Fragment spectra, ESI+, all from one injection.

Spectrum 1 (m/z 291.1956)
> 291.1957[21.8] C18H27O3+ (precursor)
> 273.1852[4.7] C18H25O2+ loss of H2O
> 233.1539[6.0] C15H21O2+ loss of C3H6O
> 215.1434[3.3]
> 191.1432[100.0] C13H19O+ loss of C5H8O2
> 173.1326[3.4]
> 163.0754[3.0]
> 151.0755[5.5] C9H11O2+ loss of C9H16O
> 135.0805[11.0]
> 127.0754[3.0]
> 123.0805[7.3] C8H11O+ loss of C10H16O2
> 121.1012[3.1]
> 113.0599[3.4]
> 109.0650[4.3] C7H9O+ loss of C11H18O2
-> Ion formula C18H27O3+; adduct and structure open. RT 9.8 min.

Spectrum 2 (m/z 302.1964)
> 285.1695[9.9] C15H25O5+ loss of NH3
> 267.1591[60.3] C15H23O4+ loss of H2O + NH3
> 253.1435[100.0] C14H21O4+ loss of CH7NO
> 225.1486[65.5] C13H21O3+ loss of C2H7NO2
> 211.1329[55.7] C12H19O3+ loss of C3H9NO2
> 207.1380[22.5] C13H19O2+ loss of C2H9NO3
> 197.1536[25.8] C12H21O2+ loss of C3H7NO3
> 179.1431[28.0] C12H19O+ loss of C3H9NO4
> 169.0859[45.9] C9H13O3+ loss of C6H15NO2
> 167.1067[67.8] C10H15O2+ loss of C5H13NO3
> 151.0754[17.0] C9H11O2+ loss of C6H17NO3
> 141.0910[15.6] C8H13O2+ loss of C7H15NO3
> 139.0754[11.4] C8H11O2+ loss of C7H17NO3
> 111.0805[17.7] C7H11O+ loss of C8H17NO4
-> Ion formula C15H28NO5+; adduct and structure open. RT 9.9 min.

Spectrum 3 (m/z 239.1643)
> 239.1639[13.0] C14H23O3+ (precursor)
> 207.1381[44.2] C13H19O2+ loss of CH4O
> 179.1431[97.1] C12H19O+ loss of C2H4O2
> 161.1326[7.1] C12H17+ loss of C2H6O3
> 151.0754[5.3] C9H11O2+ loss of C5H12O
> 137.0962[7.5] C9H13O+ loss of C5H10O2
> 123.0805[100.0] C8H11O+ loss of C6H12O2
> 121.1013[4.8]
> 119.0857[6.0] C9H11+ loss of C5H12O3
> 109.1013[5.0] C8H13+ loss of C6H10O3
> 109.0649[17.4] C7H9O+ loss of C7H14O2
> 105.0700[6.5] C8H9+ loss of C6H14O3
> 95.0856[14.7] C7H11+ loss of C7H12O3
> 81.0701[6.5] C6H9+ loss of C8H14O3
-> C14H23O3+; most likely C14H22O3 as [M+H]+. No structure assigned. RT 9.9 min.

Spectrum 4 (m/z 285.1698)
> 267.1585[52.0] C15H23O4+ loss of H2O
> 253.1436[29.0] C14H21O4+ loss of CH4O
> 225.1482[41.9] C13H21O3+ loss of C2H4O2
> 211.1330[67.0] C12H19O3+ loss of C3H6O2
> 207.1381[29.1] C13H19O2+ loss of C2H6O3
> 197.1537[30.3] C12H21O2+ loss of C3H4O3
> 179.1432[53.3] C12H19O+ loss of C3H6O4
> 169.0862[63.0] C9H13O3+ loss of C6H12O2
> 167.1068[100.0] C10H15O2+ loss of C5H10O3
> 151.0755[30.3] C9H11O2+ loss of C6H14O3
> 141.0910[20.0] C8H13O2+ loss of C7H12O3
> 139.0754[15.0] C8H11O2+ loss of C7H14O3
> 111.0806[32.9] C7H11O+ loss of C8H14O4
> 95.0856[14.2] C7H11+ loss of C8H14O5
-> Ion formula C15H25O5+; adduct and structure open. RT 9.9 min.

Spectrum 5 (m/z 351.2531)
> 315.2319[28.4] C21H31O2+ loss of 2 H2O
> 297.2216[12.5] C21H29O+ loss of 3 H2O
> 199.1483[12.1]
> 197.1326[13.1]
> 185.1326[21.2] C14H17+ loss of C7H18O4
> 173.1326[100.0] C13H17+ loss of C8H18O4
> 171.1170[14.6] C13H15+ loss of C8H20O4
> 159.1169[11.5] C12H15+ loss of C9H20O4
> 157.1013[12.4] C12H13+ loss of C9H22O4
> 145.1013[13.7]
> 131.0857[15.0] C10H11+
> 119.0857[18.2] C9H11+
> 107.0856[11.4] C8H11+
> 95.0856[12.0] C7H11+
-> C21H35O4+; most likely C21H34O4 as [M+H]+. No structure assigned. RT 10.0 min.

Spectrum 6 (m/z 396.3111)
> 333.2427[62.3] C21H33O3+ loss of C2H9NO
> 315.2320[100.0] C21H31O2+ loss of C2H11NO2
> 297.2217[33.2] C21H29O+ loss of C2H13NO3
> 217.1589[20.7] C15H21O+ loss of C8H21NO3
> 199.1482[23.8] C15H19+ loss of C8H23NO4
> 185.1328[25.0] C14H17+
> 173.1327[98.0] C13H17+
> 171.1170[17.9] C13H15+
> 157.1012[16.8] C12H13+
> 133.1013[16.6]
> 119.0856[19.1] C9H11+
> 111.0805[17.7] C7H11O+
> 109.1013[18.2] C8H13+
> 95.0857[18.3] C7H11+
-> Ion formula C23H42NO4+; adduct and structure open. RT 10.0 min.

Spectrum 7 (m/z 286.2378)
> 254.2116[100.0] C15H28NO2+ loss of CH4O
> 236.2011[11.6] C15H26NO+ loss of CH6O2
> 209.1902[7.9] C14H25O+ loss of C2H7NO2
> 208.2061[18.3] C14H26N+ loss of C2H6O3
> 191.1795[12.9] C14H23+ loss of C2H9NO3
> 152.1435[5.6] C10H18N+ loss of C6H14O3
> 138.1278[4.5] C9H16N+ loss of C7H16O3
> 135.1169[10.4] C10H15+ loss of C6H17NO3
> 121.1013[8.6]
> 109.1013[10.2] C8H13+ loss of C8H19NO3
> 107.0856[4.1] C8H11+ loss of C8H21NO3
> 95.0856[12.7] C7H11+ loss of C9H21NO3
> 83.0857[4.3] C6H11+
> 81.0701[7.6] C6H9+
-> Ion formula C16H32NO3+; adduct and structure open. RT 9.8 min.

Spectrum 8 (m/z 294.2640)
> 277.2375[28.9] C15H33O4+ loss of NH3
> 215.2007[3.1]
> 151.0966[77.7] C6H15O4+ loss of C9H21N
> 133.0860[32.2]
> 107.0703[5.0] C4H11O3+ loss of C11H25NO
> 89.0598[100.0]
> 85.1013[18.8] C6H13+
-> C15H36NO4+; most likely C15H32O4 as [M+NH4]+. No structure assigned. Likely class: Organooxygen compounds. RT 9.9 min.
Chance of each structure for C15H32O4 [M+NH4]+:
- 2-[2-(2-nonoxyethoxy)ethoxy]ethanol, CCCCCCCCCOCCOCCOCCO, p=45%
- 2-[2-[2-(7-methyloctoxy)ethoxy]ethoxy]ethanol, CC(C)CCCCCCOCCOCCOCCO, p=4%
- something else, p=51%

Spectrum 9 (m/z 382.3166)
> 365.2902[33.3] C19H41O6+ loss of NH3
> 301.2165[3.1]
> 281.2477[7.6] C18H33O2+ loss of CH11NO4
> 239.1490[22.6] C10H23O6+ loss of C9H21N
> 215.2007[7.0]
> 177.1124[9.5] C8H17O4+
> 151.0967[4.2] C6H15O4+
> 137.0962[3.2]
> 133.0860[54.2]
> 95.0856[2.9]
> 93.0700[4.1] C7H9+
> 89.0598[100.0] C4H9O2+
> 85.1013[18.4] C6H13+
> 81.0701[3.9]
-> C19H44NO6+; most likely C19H40O6 as [M+NH4]+. No structure assigned. Likely class: Organooxygen compounds. RT 9.9 min.
Chance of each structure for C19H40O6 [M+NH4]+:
- 3,6,9,12,15-Pentaoxatetracosan-1-ol, CCCCCCCCCOCCOCCOCCOCCOCCO, p=30%
- CC(C)CCCCCCOCCOCCOCCOCCOCCO, p=5%
- CCCCCC(C)CCOCCOCCOCCOCCOCCO, p=3%
- something else, p=62%

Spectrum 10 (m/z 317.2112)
> 317.2110[100.0] C20H29O3+ (precursor)
> 299.2009[33.4] C20H27O2+ loss of H2O
> 271.2058[20.8] C19H27O+ loss of CH2O2
> 215.1435[19.9] C15H19O+ loss of C5H10O2
> 159.1173[20.1] C12H15+ loss of C8H14O3
> 149.0599[32.7] C9H9O2+ loss of C11H20O
> 133.1013[23.7]
> 119.0857[23.0] C9H11+ loss of C11H18O3
> 109.1014[24.8] C8H13+
> 107.0858[24.6] C8H11+
> 105.0701[21.3] C8H9+
> 95.0857[28.0] C7H11+
> 93.0701[24.1] C7H9+
> 81.0701[23.0] C6H9+
-> Ion formula C20H29O3+; adduct and structure open. RT 9.9 min.

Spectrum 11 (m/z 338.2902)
> 321.2641[43.4] C17H37O5+ loss of NH3
> 215.2008[4.7]
> 195.1228[45.5] C8H19O5+ loss of C9H21N
> 177.1124[10.4]
> 171.1381[7.0] C10H19O2+ loss of C7H21NO3
> 151.0965[6.2] C6H15O4+ loss of C11H25NO
> 133.0860[47.0]
> 123.1168[3.0]
> 109.1012[3.4]
> 107.0704[4.9] C4H11O3+
> 95.0856[4.8] C7H11+
> 89.0598[100.0]
> 85.1013[16.1] C6H13+
> 81.0701[5.3] C6H9+
-> C17H40NO5+; most likely C17H36O5 as [M+NH4]+. No structure assigned. Likely class: Organooxygen compounds. RT 9.9 min.
Chance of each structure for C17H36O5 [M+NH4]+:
- 2-[2-[2-(2-nonoxyethoxy)ethoxy]ethoxy]ethanol, CCCCCCCCCOCCOCCOCCOCCO, p=34%
- 2-[2-[2-[2-(7-methyloctoxy)ethoxy]ethoxy]ethoxy]ethanol, CC(C)CCCCCCOCCOCCOCCOCCO, p=6%
- something else, p=60%

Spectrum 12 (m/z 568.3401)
> 568.3451[14.2] C30H51NO7P+ (precursor)
> 550.3291[6.3] C30H49NO6P+ loss of H2O
> 184.0736[100.0] C5H15NO4P+
> 147.1169[3.0]
> 133.1013[3.5]
> 125.0000[8.7] C2H6O4P+
> 121.1014[3.3]
> 119.0858[3.6]
> 107.0858[4.2] C8H11+
> 104.1071[93.1] C5H14NO+
> 95.0857[4.4] C7H11+
> 93.0698[4.6] C7H9+
> 86.0967[21.0] C5H12N+
> 81.0702[3.9]
-> lysophosphatidylcholine; LPC 22:6; C30H50NO7P; [M+H]+. The chain is known only by its carbons and double bonds. RT 9.8 min.

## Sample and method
Source given for the study: Ocean Environmental Samples
Instrument: Q Exactive
Sample: method: Q Exactive
Dataset: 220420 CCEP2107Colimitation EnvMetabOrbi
